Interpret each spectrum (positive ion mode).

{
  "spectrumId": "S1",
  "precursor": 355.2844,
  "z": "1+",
  "ms2": [[57.0703,63,"C4H9+"],[59.0495,9,"C3H7O+"],[67.0546,22,"C5H7+"],[69.0702,17,"C5H9+"],[71.0493,100,"C4H7O+"],[71.0858,58,"C5H11+"],[73.0286,18,"C3H5O2+"],[81.0700,27,"C6H9+"],[83.0855,6,"C6H11+"],[85.1010,27,"C6H13+"],[89.0596,14],[91.0572,9],[95.0855,49,"C7H11+"],[99.0805,8,"C6H11O+"],[103.0753,55,"C5H11O2+"],[104.0787,5],[109.1013,31,"C8H13+"],[111.1165,6,"C8H15+"],[123.1167,8,"C9H15+"],[211.2057,19,"C14H27O+ (C7H12O3 lost)"],[283.1744,7],[355.2838,67,"C21H39O4+ precursor"]]
}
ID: The ion is C21H39O4+. Elutes at 10.3 min.

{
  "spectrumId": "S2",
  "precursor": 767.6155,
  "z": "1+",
  "ms2": [[55.0547,16,"C4H7+"],[57.0703,93,"C4H9+"],[67.0544,52,"C5H7+"],[69.0703,29,"C5H9+"],[71.0857,86,"C5H11+"],[79.0542,33,"C6H7+"],[81.0700,99,"C6H9+"],[83.0857,31,"C6H11+"],[85.1012,51,"C6H13+"],[93.0697,45,"C7H9+"],[95.0855,100,"C7H11+"],[97.1010,22,"C7H13+"],[107.0854,26,"C8H11+"],[109.1012,42,"C8H13+"],[121.1010,30,"C9H13+"],[123.1168,18,"C9H15+"],[135.1168,25,"C10H15+"],[155.1431,18,"C10H19O+"],[467.4088,28],[489.3908,38,"C29H54NaO4+"],[511.3740,18,"C31H52NaO4+"],[767.6157,93,"C47H84NaO6+ precursor"]]
}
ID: Likely formula C47H84O6 ([M+Na]+, ion C47H84NaO6+). Elutes at 10.3 min.

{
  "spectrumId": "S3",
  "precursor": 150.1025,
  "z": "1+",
  "ms2": [[67.0292,1],[68.0498,7,"C4H6N+ (C4H6N2 lost)"],[69.0448,4,"C3H5N2+ (C5H7N lost)"],[83.0603,2,"C4H7N2+ (C4H5N lost)"],[91.8973,1],[108.0556,1,"C5H6N3+ (C3H6 lost)"],[108.0805,1,"C7H10N+ (CH2N2 lost)"],[109.0760,25,"C6H9N2+ (C2H3N lost)"],[110.0597,5],[110.0840,17],[111.0791,1],[122.0718,1],[122.0962,8],[122.8792,1],[123.0914,6,"C7H11N2+ (HCN lost)"],[133.0758,10,"C8H9N2+ (NH3 lost)"],[134.0705,2,"C7H8N3+ (CH4 lost)"],[150.1023,100,"C8H12N3+ precursor"]]
}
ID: The ion is C8H12N3+. Elutes at 10.4 min.

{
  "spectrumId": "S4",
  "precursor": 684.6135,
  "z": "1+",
  "ms2": [[57.0703,39,"C4H9+"],[67.0545,11,"C5H7+"],[69.0701,9,"C5H9+"],[71.0494,50,"C4H7O+"],[71.0857,38,"C5H11+"],[81.0699,21,"C6H9+"],[83.0856,17,"C6H11+"],[85.1012,27,"C6H13+"],[95.0854,32,"C7H11+"],[97.1011,14,"C7H13+"],[109.1011,22,"C8H13+"],[111.1167,5,"C8H15+"],[123.1166,11,"C9H15+"],[137.1323,6,"C10H17+"],[239.2366,9,"C16H31O+"],[267.2679,4,"C18H35O+"],[383.3152,100,"C23H43O4+"],[384.3184,12],[411.3465,71,"C25H47O4+"],[412.3495,10],[579.5341,28,"C37H71O4+ (C4H11NO2 lost)"],[580.5374,6]]
}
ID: Likely formula C41H78O6 ([M+NH4]+, ion C41H82NO6+). Elutes at 10.4 min.

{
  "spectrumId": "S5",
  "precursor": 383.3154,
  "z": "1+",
  "ms2": [[55.0546,4],[57.0703,56,"C4H9+"],[67.0545,15,"C5H7+"],[69.0701,14,"C5H9+"],[71.0494,100,"C4H7O+"],[71.0858,63,"C5H11+"],[81.0700,38,"C6H9+"],[83.0856,25,"C6H11+"],[85.1012,35,"C6H13+"],[95.0854,57,"C7H11+"],[97.1011,14,"C7H13+"],[99.0805,4],[109.1012,31,"C8H13+"],[123.1166,14,"C9H15+"],[137.1325,4,"C10H17+"],[155.1429,7,"C10H19O+"],[239.2378,13,"C16H31O+ (C7H12O3 lost)"],[383.3155,97,"C23H43O4+ precursor"]]
}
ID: The ion is C23H43O4+. Elutes at 10.4 min.

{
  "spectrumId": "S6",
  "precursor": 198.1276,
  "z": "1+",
  "ms2": [[74.0966,9],[91.0542,100,"C7H7+ (C7H9N lost)"],[100.0756,3],[106.0652,3],[115.9640,8],[133.9745,3],[158.1539,10],[181.1019,5,"C14H13+ (NH3 lost)"],[181.1159,5],[198.1277,14,"C14H16N+ precursor"]]
}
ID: The ion is C14H16N+. Elutes at 10.5 min.

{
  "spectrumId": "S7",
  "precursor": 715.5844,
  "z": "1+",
  "ms2": [[57.0703,41,"C4H9+"],[67.0545,24,"C5H7+"],[69.0702,29,"C5H9+"],[71.0494,59,"C4H7O+"],[71.0857,35,"C5H11+"],[81.0700,40,"C6H9+"],[83.0856,32,"C6H11+"],[85.1012,24,"C6H13+"],[95.0855,52,"C7H11+"],[97.1011,33,"C7H13+"],[109.1011,30,"C8H13+"],[111.1168,13,"C8H15+"],[121.1011,15,"C9H13+"],[123.1167,14,"C9H15+"],[135.1167,13,"C10H15+"],[409.3311,28,"C25H45O4+"],[411.3464,33,"C25H47O4+"],[431.3132,32,"C25H44NaO4+"],[433.3286,24,"C25H46NaO4+"],[605.5513,10,"C39H73O4+ (C4H7NaO2 lost)"],[627.5322,12],[715.5840,100,"C43H80NaO6+ precursor"]]
}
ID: Likely formula C43H80O6 ([M+Na]+, ion C43H80NaO6+). Elutes at 10.5 min.

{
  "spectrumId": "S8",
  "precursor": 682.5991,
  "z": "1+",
  "ms2": [[57.0703,89,"C4H9+"],[67.0545,32,"C5H7+"],[69.0702,30,"C5H9+"],[71.0858,62,"C5H11+"],[81.0700,52,"C6H9+"],[83.0856,32,"C6H11+"],[85.1012,25,"C6H13+"],[95.0854,67,"C7H11+"],[97.1012,21,"C7H13+"],[99.0804,24,"C6H11O+"],[109.1011,51,"C8H13+"],[121.1012,20,"C9H13+"],[127.1117,33,"C8H15O+"],[135.1167,16,"C10H15+"],[383.3156,100,"C23H43O4+"],[384.3192,14],[409.3312,27,"C25H45O4+"],[437.3617,27,"C27H49O4+"],[439.3774,17,"C27H51O4+"],[465.3937,27,"C29H53O4+"],[493.4249,24,"C31H57O4+ (C10H23NO2 lost)"],[521.4551,27,"C33H61O4+ (C8H19NO2 lost)"]]
}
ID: Level 3: TG 38:1 | C41H76O6 | [M+NH4]+. Elutes at 10.5 min.

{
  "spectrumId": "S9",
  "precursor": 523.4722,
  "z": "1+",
  "ms2": [[55.0547,7,"C4H7+"],[57.0703,100,"C4H9+"],[58.9141,4],[67.0547,21,"C5H7+"],[69.0703,17,"C5H9+"],[71.0858,82,"C5H11+"],[81.0699,48,"C6H9+"],[83.0857,33,"C6H11+"],[85.1014,46,"C6H13+"],[95.0855,76,"C7H11+"],[97.1011,20,"C7H13+"],[107.0524,4],[109.1012,31,"C8H13+"],[111.1166,7,"C8H15+"],[123.1170,18,"C9H15+"],[137.1315,5,"C10H17+"],[165.8913,4],[254.0177,5],[467.7046,5],[474.9564,5],[523.4727,54,"C33H63O4+ precursor"]]
}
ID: Likely formula C33H64O5 ([M+H-H2O]+, ion C33H63O4+). Elutes at 10.5 min.

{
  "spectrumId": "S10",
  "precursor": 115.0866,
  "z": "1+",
  "ms2": [[56.0499,25,"C3H6N+ (C2H5NO lost)"],[59.0608,33,"C2H7N2+ (C3H4O lost)"],[60.0448,5,"C2H6NO+ (C3H5N lost)"],[70.0654,17,"C4H8N+ (CH3NO lost)"],[72.0559,3],[72.0808,3],[73.0470,7],[73.0763,100,"C3H9N2+ (C2H2O lost)"],[74.0602,14,"C3H8NO+ (C2H3N lost)"],[74.0967,31],[91.0573,32],[103.9771,3],[115.0865,16,"C5H11N2O+ precursor"]]
}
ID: Likely formula C5H10N2O ([M+H]+, ion C5H11N2O+). Elutes at 10.6 min.
Chance of each structure for C5H10N2O [M+H]+: 7% N-ethanimidoyl-N-methylacetamide, CC(=N)N(C)C(C)=O; 5% N-(1-aminopropylidene)acetamide, CCC(N)=NC(C)=O; 88% none of these

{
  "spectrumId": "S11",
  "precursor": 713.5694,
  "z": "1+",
  "ms2": [[57.0703,82,"C4H9+"],[67.0545,48,"C5H7+"],[69.0702,36,"C5H9+"],[71.0858,45,"C5H11+"],[79.0544,14,"C6H7+"],[81.0700,62,"C6H9+"],[83.0855,33,"C6H11+"],[85.1011,21,"C6H13+"],[93.0699,22,"C7H9+"],[95.0855,71,"C7H11+"],[97.1012,20,"C7H13+"],[107.0853,18,"C8H11+"],[109.1011,48,"C8H13+"],[121.1011,17,"C9H13+"],[123.1167,18,"C9H15+"],[127.1117,25,"C8H15O+"],[135.1167,26,"C10H15+"],[409.3313,20,"C25H45O4+"],[411.3454,30],[431.3125,15,"C25H44NaO4+"],[433.3279,16,"C25H46NaO4+"],[713.5692,100,"C43H78NaO6+ precursor"]]
}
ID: Likely formula C43H78O6 ([M+Na]+, ion C43H78NaO6+). Elutes at 10.6 min.

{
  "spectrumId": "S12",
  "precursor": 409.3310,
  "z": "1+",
  "ms2": [[55.0547,9,"C4H7+"],[57.0702,34,"C4H9+"],[58.9421,5],[67.0545,26,"C5H7+"],[69.0701,39,"C5H9+"],[71.0494,94,"C4H7O+"],[71.0858,36,"C5H11+"],[81.0702,47,"C6H9+"],[83.0855,47,"C6H11+"],[93.0701,23,"C7H9+"],[95.0855,46,"C7H11+"],[97.1013,24,"C7H13+"],[99.0804,9,"C6H11O+"],[107.0854,12,"C8H11+"],[109.1011,24,"C8H13+"],[121.1009,22,"C9H13+"],[135.1168,11,"C10H15+"],[156.1383,13],[216.9583,6],[236.0049,6],[409.3305,100,"C25H45O4+ precursor"]]
}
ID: The ion is C25H45O4+. Elutes at 10.6 min.

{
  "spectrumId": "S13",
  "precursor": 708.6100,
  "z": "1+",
  "ms2": [[57.0703,93,"C4H9+"],[67.0545,69,"C5H7+"],[69.0701,47,"C5H9+"],[71.0858,81,"C5H11+"],[81.0700,79,"C6H9+"],[83.0857,41,"C6H11+"],[93.0699,32,"C7H9+"],[95.0855,100,"C7H11+"],[97.1012,32,"C7H13+"],[99.0803,39,"C6H11O+"],[107.0853,26,"C8H11+"],[109.1010,57,"C8H13+"],[121.1012,22,"C9H13+"],[127.1118,31,"C8H15O+"],[135.1168,41,"C10H15+"],[409.3312,71,"C25H45O4+"],[411.3470,68,"C25H47O4+"],[435.3468,21,"C27H47O4+"],[437.3615,38,"C27H49O4+"],[463.3791,35,"C29H51O4+"],[547.4747,32],[575.5024,26,"C37H67O4+ (C6H15NO2 lost)"]]
}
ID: Level 3: TG 40:2 | C43H78O6 | [M+NH4]+. Elutes at 10.6 min.

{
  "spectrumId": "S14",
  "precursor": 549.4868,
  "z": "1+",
  "ms2": [[55.0547,25,"C4H7+"],[57.0703,78,"C4H9+"],[67.0545,47,"C5H7+"],[69.0701,50,"C5H9+"],[71.0858,54,"C5H11+"],[81.0699,69,"C6H9+"],[83.0855,55,"C6H11+"],[85.1012,37,"C6H13+"],[93.0696,7,"C7H9+"],[95.0854,100,"C7H11+"],[97.1013,41,"C7H13+"],[107.0854,8,"C8H11+"],[109.1010,43,"C8H13+"],[111.1168,8,"C8H15+"],[121.1009,27,"C9H13+"],[123.1168,24,"C9H15+"],[135.1167,13,"C10H15+"],[137.1332,6,"C10H17+"],[200.8197,6],[298.3471,10],[522.6343,6],[549.4860,80,"C35H65O4+ precursor"]]
}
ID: The ion is C35H65O4+. Elutes at 10.7 min.

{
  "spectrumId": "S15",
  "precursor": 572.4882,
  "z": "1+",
  "ms2": [[57.0703,67,"C4H9+"],[67.0545,12,"C5H7+"],[71.0494,56,"C4H7O+"],[71.0858,38,"C5H11+"],[81.0700,18,"C6H9+"],[83.0855,14,"C6H11+"],[85.1011,19,"C6H13+"],[95.0854,30,"C7H11+"],[97.1010,9,"C7H13+"],[99.0801,8,"C6H11O+"],[109.1011,23,"C8H13+"],[127.1116,33,"C8H15O+"],[155.1432,13,"C10H19O+"],[271.1898,100,"C15H27O4+"],[272.1937,8],[299.2211,59,"C17H31O4+"],[327.2524,19,"C19H35O4+"],[355.2837,18,"C21H39O4+"],[383.3158,23,"C23H43O4+ (C10H23NO2 lost)"],[411.3460,38,"C25H47O4+ (C8H19NO2 lost)"],[467.4092,50,"C29H55O4+ (C4H11NO2 lost)"],[468.4110,6]]
}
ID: [M+NH4]+ of TG 30:0, C33H62O6 (rule-based lipid annotation). Elutes at 10.7 min.

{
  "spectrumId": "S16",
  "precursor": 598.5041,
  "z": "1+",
  "ms2": [[57.0703,32,"C4H9+"],[67.0545,26,"C5H7+"],[69.0701,17,"C5H9+"],[71.0494,67,"C4H7O+"],[71.0858,47,"C5H11+"],[81.0701,50,"C6H9+"],[83.0856,24,"C6H11+"],[85.1012,27,"C6H13+"],[93.0698,19,"C7H9+"],[95.0853,45,"C7H11+"],[97.1012,17,"C7H13+"],[107.0849,10,"C8H11+"],[109.1012,21,"C8H13+"],[135.1167,26,"C10H15+"],[155.1430,15,"C10H19O+"],[297.2051,41,"C17H29O4+"],[299.2209,100,"C17H31O4+"],[325.2363,32,"C19H33O4+"],[383.3150,15,"C23H43O4+"],[409.3313,24,"C25H45O4+ (C10H23NO2 lost)"],[411.3459,23,"C25H47O4+ (C10H21NO2 lost)"],[493.4255,52,"C31H57O4+ (C4H11NO2 lost)"]]
}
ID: Level 3: TG 32:1 | C35H64O6 | [M+NH4]+. Elutes at 10.8 min.

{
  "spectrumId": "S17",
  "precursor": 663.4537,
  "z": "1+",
  "ms2": [[57.0704,43,"C4H9+"],[71.0494,4],[71.0858,4],[147.1167,4,"C11H15+"],[251.0462,4],[327.0777,38,"C18H16O4P+"],[328.0808,3],[383.1406,54,"C22H24O4P+"],[384.1439,7],[384.3185,3],[439.2030,70,"C26H32O4P+"],[440.2061,9],[495.2656,100,"C30H40O4P+ (C12H24 lost)"],[496.2691,14],[551.3282,43,"C34H48O4P+ (C8H16 lost)"],[552.3314,8],[607.3908,17,"C38H56O4P+ (C4H8 lost)"],[608.3930,4]]
}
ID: The ion is C42H64O4P+. Elutes at 10.8 min.

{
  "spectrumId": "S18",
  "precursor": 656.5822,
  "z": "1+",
  "ms2": [[57.0703,29,"C4H9+"],[67.0545,8,"C5H7+"],[69.0702,7,"C5H9+"],[71.0494,32,"C4H7O+"],[71.0858,26,"C5H11+"],[81.0700,17,"C6H9+"],[83.0856,13,"C6H11+"],[85.1012,15,"C6H13+"],[95.0855,26,"C7H11+"],[97.1012,8,"C7H13+"],[109.1012,14,"C8H13+"],[111.1167,3],[123.1167,8,"C9H15+"],[137.1324,3],[239.2367,8,"C16H31O+"],[355.2841,10,"C21H39O4+"],[383.3154,100,"C23H43O4+"],[384.3188,13],[411.3468,5,"C25H47O4+"],[551.5032,17,"C35H67O4+ (C4H11NO2 lost)"],[552.5079,4]]
}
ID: Likely formula C39H74O6 ([M+NH4]+, ion C39H78NO6+). Elutes at 10.8 min.

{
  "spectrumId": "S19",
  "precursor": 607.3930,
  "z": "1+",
  "ms2": [[57.0704,29,"C4H9+"],[141.8436,3],[266.7615,4],[299.8908,3],[327.0783,45,"C18H16O4P+"],[383.1402,50,"C22H24O4P+"],[439.2029,53,"C26H32O4P+ (C12H24 lost)"],[440.2063,3],[495.2656,100,"C30H40O4P+ (C8H16 lost)"],[496.2673,13],[551.3277,31,"C34H48O4P+ (C4H8 lost)"],[557.8831,3]]
}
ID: Likely formula C38H55O4P ([M+H]+, ion C38H56O4P+). Class: Organic phosphoric acids and derivatives. Elutes at 10.8 min.
Chance of each structure for C38H55O4P [M+H]+: 15% CC(C)(C)c1ccc(OP(=O)(Oc2ccc(C(C)(C)C)cc2C(C)(C)C)Oc2ccc(C(C)(C)C)cc2C(C)(C)C)cc1 (in silico); 14% (2-tert-butylphenyl) bis(2,4-ditert-butylphenyl) phosphate, CC(C)(C)c1ccc(OP(=O)(Oc2ccccc2C(C)(C)C)Oc2ccc(C(C)(C)C)cc2C(C)(C)C)c(C(C)(C)C)c1; 71% none of these

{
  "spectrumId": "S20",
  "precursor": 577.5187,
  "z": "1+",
  "ms2": [[55.0546,23,"C4H7+"],[57.0703,80,"C4H9+"],[67.0547,41,"C5H7+"],[69.0702,46,"C5H9+"],[71.0858,51,"C5H11+"],[81.0699,58,"C6H9+"],[83.0856,68,"C6H11+"],[85.1011,41,"C6H13+"],[93.0700,12,"C7H9+"],[95.0855,100,"C7H11+"],[97.1012,37,"C7H13+"],[107.0855,8,"C8H11+"],[109.1010,52,"C8H13+"],[111.1167,8,"C8H15+"],[121.1009,11,"C9H13+"],[123.1166,12,"C9H15+"],[137.1330,7,"C10H17+"],[185.9685,7],[195.0989,8],[239.2360,10,"C16H31O+"],[255.9225,7],[577.5164,60,"C37H69O4+ precursor"]]
}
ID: Best ion formula, uncertain: C37H69O4+. Elutes at 10.8 min.

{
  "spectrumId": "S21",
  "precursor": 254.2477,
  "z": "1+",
  "ms2": [[55.0548,11,"C4H7+ (C12H25NO lost)"],[57.0704,21,"C4H9+ (C12H23NO lost)"],[60.0448,22,"C2H6NO+ (C14H26 lost)"],[69.0702,20,"C5H9+ (C11H23NO lost)"],[80.0920,5],[83.0857,35,"C6H11+ (C10H21NO lost)"],[97.1012,10,"C7H13+ (C9H19NO lost)"],[111.1168,12,"C8H15+ (C8H17NO lost)"],[117.9877,10],[118.9717,21],[212.2372,58,"C14H30N+ (C2H2O lost)"],[213.0102,20],[246.1607,5],[254.2477,100,"C16H32NO+ precursor"]]
}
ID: The ion is C16H32NO+. Elutes at 11.0 min.

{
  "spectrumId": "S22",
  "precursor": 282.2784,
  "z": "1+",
  "ms2": [[50.0179,4],[60.0449,11,"C2H6NO+"],[69.0703,29,"C5H9+"],[83.0857,28,"C6H11+ (C12H25NO lost)"],[85.1012,6,"C6H13+ (C12H23NO lost)"],[97.1012,29,"C7H13+ (C11H23NO lost)"],[111.1172,6,"C8H15+ (C10H21NO lost)"],[148.1313,6],[148.1437,6],[170.7964,6],[212.2480,7],[240.2679,46,"C16H34N+ (C2H2O lost)"],[282.2782,100,"C18H36NO+ precursor"]]
}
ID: The ion is C18H36NO+. Elutes at 11.0 min.
Chance of each structure: 44% N-[(E)-hexadec-2-enyl]acetamide, CCCCCCCCCCCCCC=CCNC(C)=O as [M+H]+; 8% N-[(2S,3R)-3-hydroxyhexadecan-2-yl]acetamide, CCCCCCCCCCCCCC(O)C(C)NC(C)=O as [M+H-H2O]+; 48% none of these

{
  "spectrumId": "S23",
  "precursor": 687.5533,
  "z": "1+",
  "ms2": [[55.0547,9,"C4H7+"],[57.0703,27,"C4H9+"],[67.0545,17,"C5H7+"],[69.0701,23,"C5H9+"],[71.0494,46,"C4H7O+"],[71.0857,25,"C5H11+"],[81.0700,31,"C6H9+"],[83.0856,30,"C6H11+"],[85.1012,19,"C6H13+"],[95.0855,43,"C7H11+"],[97.1012,19,"C7H13+"],[109.1011,26,"C8H13+"],[121.1010,9,"C9H13+"],[123.1167,11,"C9H15+"],[309.2780,18,"C20H37O2+"],[383.3155,30,"C23H43O4+"],[405.2972,24,"C23H42NaO4+"],[409.3307,20,"C25H45O4+"],[431.3130,19,"C25H44NaO4+"],[577.5185,13],[599.5010,13],[687.5529,100,"C41H76NaO6+ precursor"]]
}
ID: Likely formula C41H76O6 ([M+Na]+, ion C41H76NaO6+). Class: Glycerolipids. Elutes at 11.0 min.

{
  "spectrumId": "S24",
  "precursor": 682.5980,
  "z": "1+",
  "ms2": [[55.0547,8,"C4H7+"],[57.0703,30,"C4H9+"],[67.0545,15,"C5H7+"],[69.0701,20,"C5H9+"],[71.0494,57,"C4H7O+"],[71.0857,26,"C5H11+"],[81.0700,30,"C6H9+"],[83.0856,27,"C6H11+"],[85.1012,17,"C6H13+"],[95.0854,40,"C7H11+"],[97.1011,19,"C7H13+"],[109.1012,23,"C8H13+"],[121.1011,9,"C9H13+"],[123.1167,10,"C9H15+"],[135.1168,8,"C10H15+"],[239.2365,8,"C16H31O+"],[265.2521,7,"C18H33O+"],[383.3153,100,"C23H43O4+"],[384.3189,13],[409.3309,71,"C25H45O4+"],[410.3343,10],[577.5184,29,"C37H69O4+ (C4H11NO2 lost)"]]
}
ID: Likely formula C41H76O6 ([M+NH4]+, ion C41H80NO6+). Elutes at 11.0 min.

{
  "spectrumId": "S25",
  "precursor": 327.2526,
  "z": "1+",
  "ms2": [[57.0703,72,"C4H9+"],[67.0544,5,"C5H7+"],[71.0857,100,"C5H11+"],[80.9343,4],[81.0699,18,"C6H9+"],[85.1013,18,"C6H13+"],[90.9764,33],[95.0853,25,"C7H11+"],[99.0804,60,"C6H11O+"],[109.1008,8,"C8H13+"],[127.1117,25,"C8H15O+"],[137.1322,5,"C10H17+ (C9H18O4 lost)"],[155.1429,23,"C10H19O+ (C9H16O3 lost)"],[263.8905,18],[327.2523,58,"C19H35O4+ precursor"]]
}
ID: Best ion formula, uncertain: C19H35O4+. May be an in-source fragment. Elutes at 11.0 min.

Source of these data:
Source given for the study: food fermentation metagenome
Instrument: Q Exactive
Preparation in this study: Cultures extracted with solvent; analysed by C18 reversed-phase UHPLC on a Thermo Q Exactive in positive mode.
This injection: method: C18 RP-UHPLC positive, Q Exactive; treatment: monoculture
Dataset: cheese cultures - Jan 2018
Keywords: cheese, bacteria, fungi, untargeted
